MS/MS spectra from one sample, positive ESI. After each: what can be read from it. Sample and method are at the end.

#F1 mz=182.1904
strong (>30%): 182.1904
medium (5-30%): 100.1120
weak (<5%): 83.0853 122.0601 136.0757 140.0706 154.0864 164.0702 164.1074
Ion formula C12H24N+; adduct and structure open. (p = 1.00). Retention time: 297 s.
Peak formulas, by exact mass: 83.0853 C6H11+ (loss of C6H13N); 100.1120 C6H14N+ (loss of C6H10); 182.1904 C12H24N+ precursor

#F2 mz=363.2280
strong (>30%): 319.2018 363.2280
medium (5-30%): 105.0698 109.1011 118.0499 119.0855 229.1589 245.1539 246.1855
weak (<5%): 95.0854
Best ion formula, uncertain: C20H31N2O4+. (p = 0.79). Retention time: 295 s.
Peak formulas, by exact mass: 95.0854 C7H11+; 105.0698 C8H9+; 109.1011 C8H13+; 118.0499 C4H8NO3+; 119.0855 C9H11+; 229.1589 C16H21O+ (loss of C4H10N2O3); 245.1539 C16H21O2+ (loss of C4H10N2O2); 246.1855 C16H24NO+ (loss of C4H7NO3); 319.2018 C18H27N2O3+ (loss of C2H4O); 363.2280 C20H31N2O4+ precursor

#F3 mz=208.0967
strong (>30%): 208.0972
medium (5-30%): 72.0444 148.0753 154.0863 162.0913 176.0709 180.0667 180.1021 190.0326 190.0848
Ion formula C11H14NO3+; adduct and structure open. (p = 1.00). Retention time: 298 s.
Peak formulas, by exact mass: 72.0444 C3H6NO+ (loss of C8H8O2); 148.0753 C9H10NO+ (loss of C2H4O2); 154.0863 C8H12NO2+ (loss of C3H2O); 162.0913 C10H12NO+ (loss of CH2O2); 176.0709 C10H10NO2+ (loss of CH4O); 180.1021 C10H14NO2+ (loss of CO); 208.0972 C11H14NO3+ precursor

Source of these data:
Source given for the study: environmental samples
MS platform: Q Exactive
Preparation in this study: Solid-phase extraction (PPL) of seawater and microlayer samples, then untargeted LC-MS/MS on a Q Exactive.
Extract: solid-phase extraction (PPL)
Setting: seaspray mesocosm
Material: total organic matter
Data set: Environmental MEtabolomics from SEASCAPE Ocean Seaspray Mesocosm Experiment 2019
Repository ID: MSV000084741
